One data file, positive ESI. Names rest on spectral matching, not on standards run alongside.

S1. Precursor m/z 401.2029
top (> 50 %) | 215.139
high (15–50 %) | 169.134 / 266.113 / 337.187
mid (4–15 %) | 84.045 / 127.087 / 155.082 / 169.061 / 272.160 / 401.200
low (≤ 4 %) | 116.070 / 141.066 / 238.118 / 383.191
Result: C17H29N4O7+; most likely C17H28N4O7 as [M+H]+. No structure assigned. Class: Polypeptides. RT 0.8 min.
Chance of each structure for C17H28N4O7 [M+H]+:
  CC(C)C(NC(=O)C1CCCN1C(=O)CNC(=O)C(N)CCC(=O)O)C(=O)O (in silico): 0.22
  something else: 0.78
Assigned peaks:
  84.045 C4H6NO+
  169.061 C7H9N2O3+
  169.134 C9H17N2O+
  215.139 C10H19N2O3+
  266.113 C12H16N3O4+
  272.160 C12H22N3O4+
  337.187 C16H25N4O4+ (CH2O2 + H2O lost)
  401.200 precursor

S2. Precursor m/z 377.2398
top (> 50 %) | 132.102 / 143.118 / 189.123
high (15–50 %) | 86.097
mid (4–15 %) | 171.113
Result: The ion is C16H33N4O6+. Class: Carboxylic acids and derivatives. RT 0.7 min.
Assigned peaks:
  86.097 C5H12N+
  132.102 C6H14NO2+
  143.118 C7H15N2O+
  171.113 C8H15N2O2+
  189.123 C8H17N2O3+

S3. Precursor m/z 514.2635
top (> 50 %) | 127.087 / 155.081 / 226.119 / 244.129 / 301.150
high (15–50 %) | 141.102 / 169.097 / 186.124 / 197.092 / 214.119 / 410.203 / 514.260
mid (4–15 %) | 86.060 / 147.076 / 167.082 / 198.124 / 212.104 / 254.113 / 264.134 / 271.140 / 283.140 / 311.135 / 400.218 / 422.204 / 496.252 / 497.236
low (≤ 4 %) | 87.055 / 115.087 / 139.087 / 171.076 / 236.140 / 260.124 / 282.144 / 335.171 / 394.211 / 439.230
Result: C21H36N7O8+; most likely C21H35N7O8 as [M+H]+. No structure assigned. Class: Polypeptides. RT 0.7 min.
Assigned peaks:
  86.060 C4H8NO+
  141.102 C7H13N2O+
  147.076 C5H11N2O3+
  167.082 C8H11N2O2+
  169.097 C8H13N2O2+
  186.124 C8H16N3O2+
  197.092 C9H13N2O3+
  198.124 C9H16N3O2+
  212.104 C9H14N3O3+
  214.119 C9H16N3O3+
  226.119 C10H16N3O3+
  244.129 C10H18N3O4+
  254.113 C11H16N3O4+
  264.134 C13H18N3O3+
  271.140 C11H19N4O4+
  301.150 C12H21N4O5+
  311.135 C13H19N4O5+
  400.218 C17H30N5O6+
  410.203 C18H28N5O6+
  422.204 C19H28N5O6+ (C2H8N2O2 lost)
  496.252 C21H34N7O7+ (H2O lost)
  497.236 C21H33N6O8+ (NH3 lost)
  514.260 precursor

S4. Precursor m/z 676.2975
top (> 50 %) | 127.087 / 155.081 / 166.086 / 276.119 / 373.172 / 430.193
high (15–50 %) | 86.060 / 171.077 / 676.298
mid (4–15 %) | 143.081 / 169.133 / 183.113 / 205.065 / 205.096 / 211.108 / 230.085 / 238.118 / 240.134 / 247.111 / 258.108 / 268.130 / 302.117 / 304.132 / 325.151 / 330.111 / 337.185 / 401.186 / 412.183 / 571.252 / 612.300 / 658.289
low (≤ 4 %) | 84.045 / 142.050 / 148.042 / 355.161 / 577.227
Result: C27H46N7O11S+; most likely C27H45N7O11S as [M+H]+. No structure assigned. Class: Polypeptides. RT 0.8 min.
Assigned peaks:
  86.060 C4H8NO+
  143.081 C6H11N2O2+
  169.133 C9H17N2O+
  171.077 C7H11N2O3+
  183.113 C9H15N2O2+
  205.096 C11H13N2O2+
  211.108 C10H15N2O3+
  238.118 C11H16N3O3+
  240.134 C11H18N3O3+
  258.108 C10H16N3O5+
  276.119 C10H18N3O6+
  325.151 C14H21N4O5+
  337.185 C15H29O8+
  430.193 C17H28N5O8+
  612.300 C26H42N7O10+ (CH4OS lost)
  658.289 C27H44N7O10S+ (H2O lost)
  676.298 precursor

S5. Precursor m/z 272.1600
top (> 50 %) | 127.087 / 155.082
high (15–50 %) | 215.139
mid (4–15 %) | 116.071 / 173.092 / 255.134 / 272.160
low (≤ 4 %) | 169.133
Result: The ion is C12H22N3O4+. Class: Polypeptides. May be an in-source fragment. RT 0.6 min.
Assigned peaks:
  116.071 C5H10NO2+
  173.092 C7H13N2O3+ (C5H9NO lost)
  215.139 C10H19N2O3+ (C2H3NO lost)
  255.134 C12H19N2O4+ (NH3 lost)
  272.160 precursor

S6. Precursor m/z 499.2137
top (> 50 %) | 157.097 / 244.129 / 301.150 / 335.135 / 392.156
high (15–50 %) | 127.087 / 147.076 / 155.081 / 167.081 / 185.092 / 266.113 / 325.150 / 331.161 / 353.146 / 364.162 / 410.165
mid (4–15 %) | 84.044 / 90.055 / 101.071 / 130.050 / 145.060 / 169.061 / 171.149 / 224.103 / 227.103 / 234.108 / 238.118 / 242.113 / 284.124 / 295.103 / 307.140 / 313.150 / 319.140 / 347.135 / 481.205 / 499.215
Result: C20H31N6O9+; most likely C20H30N6O9 as [M+H]+. No structure assigned. Class: Polypeptides. RT 0.7 min.
Chance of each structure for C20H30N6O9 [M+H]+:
  CC(NC(=O)CNC(=O)C(CO)NC(=O)C1CCCN1C(=O)CNC(=O)C1CCC(=O)N1)C(=O)O (in silico): 0.15
  something else: 0.85
Assigned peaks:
  84.044 C4H6NO+
  90.055 C3H8NO2+
  101.071 C4H9N2O+
  130.050 C5H8NO3+
  145.060 C5H9N2O3+
  147.076 C5H11N2O3+
  157.097 C7H13N2O2+
  167.081 C8H11N2O2+
  169.061 C7H9N2O3+
  171.149 C9H19N2O+
  185.092 C8H13N2O3+
  224.103 C10H14N3O3+
  227.103 C10H15N2O4+
  234.108 C8H16N3O5+
  238.118 C11H16N3O3+
  242.113 C10H16N3O4+
  244.129 C10H18N3O4+
  266.113 C12H16N3O4+
  284.124 C12H18N3O5+
  331.161 C13H23N4O6+
  353.146 C15H21N4O6+
  392.156 C17H22N5O6+
  481.205 C20H29N6O8+ (H2O lost)
  499.215 precursor

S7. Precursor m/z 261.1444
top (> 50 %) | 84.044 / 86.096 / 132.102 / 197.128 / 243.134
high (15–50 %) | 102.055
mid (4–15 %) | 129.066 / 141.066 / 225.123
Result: C11H21N2O5+; most likely C11H20N2O5 as [M+H]+. No structure assigned. Class: Carboxylic acids and derivatives. RT 0.7 min.
Chance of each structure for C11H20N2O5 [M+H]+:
  Glu-Leu, CC(C)CC(NC(=O)C(N)CCC(=O)O)C(=O)O: 0.50
  glutamylisoleucine, CCC(C)C(NC(=O)C(N)CCC(=O)O)C(=O)O: 0.04
  something else: 0.46
Assigned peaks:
  84.044 C4H6NO+
  86.096 C5H12N+
  102.055 C4H8NO2+
  129.066 C5H9N2O2+
  132.102 C6H14NO2+
  141.066 C6H9N2O2+
  197.128 C10H17N2O2+ (CH2O2 + H2O lost)
  225.123 C11H17N2O3+ (2 H2O lost)
  243.134 C11H19N2O4+ (H2O lost)

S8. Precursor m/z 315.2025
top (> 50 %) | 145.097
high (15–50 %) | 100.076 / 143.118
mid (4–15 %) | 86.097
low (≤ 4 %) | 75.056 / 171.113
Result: C14H27N4O4+; most likely C14H26N4O4 as [M+H]+. No structure assigned. Class: Carboxylic acids and derivatives. RT 0.6 min.
Assigned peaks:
  86.097 C5H12N+
  100.076 C5H10NO+
  143.118 C7H15N2O+
  145.097 C6H13N2O2+

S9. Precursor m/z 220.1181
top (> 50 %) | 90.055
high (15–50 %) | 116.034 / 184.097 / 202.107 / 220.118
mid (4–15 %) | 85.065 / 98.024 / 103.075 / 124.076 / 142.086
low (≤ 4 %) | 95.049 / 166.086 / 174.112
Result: [M+H]+ of pantothenic acid (C9H17NO5); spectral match. CC(C)(CO)C(O)C(=O)NCCC(=O)O. Belongs to Organic oxygen compounds > Organooxygen compounds. RT 0.6 min.
Assigned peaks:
  85.065 C5H9O+
  90.055 C3H8NO2+
  95.049 C6H7O+
  98.024 C4H4NO2+
  103.075 C5H11O2+ (piece *C(O)C(C)(C)CO)
  116.034 C4H6NO3+ (piece *C(=O)NCCC(=O)O)
  124.076 C7H10NO+ (C2H8O4 lost)
  142.086 C7H12NO2+ (C2H6O3 lost)
  166.086 C9H12NO2+ (3 H2O lost)
  174.112 C8H16NO3+ (CH2O2 lost)
  184.097 C9H14NO3+ (2 H2O lost)
  202.107 C9H16NO4+ (H2O lost)
  220.118 precursor

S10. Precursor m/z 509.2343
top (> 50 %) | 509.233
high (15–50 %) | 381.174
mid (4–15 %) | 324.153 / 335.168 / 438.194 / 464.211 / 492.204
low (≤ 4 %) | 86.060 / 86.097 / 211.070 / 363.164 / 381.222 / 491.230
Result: C20H34N6NaO8+; most likely C20H34N6O8 as [M+Na]+. No structure assigned. RT 0.8 min.
Assigned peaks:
  86.060 C4H8NO+
  438.194 C17H29N5NaO7+ (C3H5NO lost)
  464.211 C19H31N5NaO7+ (CH3NO lost)
  509.233 precursor

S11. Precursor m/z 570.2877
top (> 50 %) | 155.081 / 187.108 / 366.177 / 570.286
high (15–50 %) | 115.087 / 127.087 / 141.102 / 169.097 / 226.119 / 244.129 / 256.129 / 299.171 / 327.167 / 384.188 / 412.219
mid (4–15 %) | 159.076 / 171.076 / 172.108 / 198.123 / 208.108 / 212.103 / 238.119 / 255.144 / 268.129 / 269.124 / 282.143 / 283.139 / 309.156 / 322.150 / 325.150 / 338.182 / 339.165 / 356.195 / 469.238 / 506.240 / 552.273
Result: C24H40N7O9+; most likely C24H39N7O9 as [M+H]+. No structure assigned. RT 0.7 min.
Assigned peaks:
  115.087 C5H11N2O+
  141.102 C7H13N2O+
  159.076 C6H11N2O3+
  169.097 C8H13N2O2+
  171.076 C7H11N2O3+
  172.108 C7H14N3O2+
  187.108 C8H15N2O3+
  198.123 C9H16N3O2+
  208.108 C10H14N3O2+
  212.103 C9H14N3O3+
  226.119 C10H16N3O3+
  238.119 C11H16N3O3+
  244.129 C10H18N3O4+
  256.129 C11H18N3O4+
  268.129 C12H18N3O4+
  269.124 C11H17N4O4+
  327.167 C14H23N4O5+
  339.165 C14H27O9+
  384.188 C16H26N5O6+
  412.219 C18H30N5O6+
  570.286 precursor

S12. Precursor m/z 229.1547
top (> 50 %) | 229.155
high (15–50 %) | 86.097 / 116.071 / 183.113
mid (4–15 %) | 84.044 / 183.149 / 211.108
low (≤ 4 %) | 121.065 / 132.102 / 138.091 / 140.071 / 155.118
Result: C11H21N2O3+; most likely C11H20N2O3 as [M+H]+. No structure assigned. Class: Carboxylic acids and derivatives. RT 0.9 min.
Chance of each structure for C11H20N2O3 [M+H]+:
  Leucylproline, CC(C)CC(N)C(=O)N1CCCC1C(=O)O: 0.05
  Pro-ile, CCC(C)C(NC(=O)C1CCCN1)C(=O)O: 0.04
  H-Ile-Pro-OH, CCC(C)C(N)C(=O)N1CCCC1C(=O)O: 0.04
  something else: 0.87
Assigned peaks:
  84.044 C4H6NO+
  86.097 C5H12N+
  116.071 C5H10NO2+
  121.065 C8H9O+
  140.071 C7H10NO2+ (C4H11NO lost)
  183.113 C9H15N2O2+ (C2H6O lost)
  183.149 C10H19N2O+ (CH2O2 lost)
  229.155 precursor

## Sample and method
Organism: Bacillus
Mass spectrometer: Q Exactive
Preparation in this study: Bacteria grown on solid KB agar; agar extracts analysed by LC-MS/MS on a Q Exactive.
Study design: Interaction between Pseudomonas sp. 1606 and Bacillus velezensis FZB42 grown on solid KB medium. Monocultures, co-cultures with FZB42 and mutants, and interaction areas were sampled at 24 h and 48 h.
Sample metadata: time: 48 h; strain: FZB42
Data set: Pseud Bac interaction
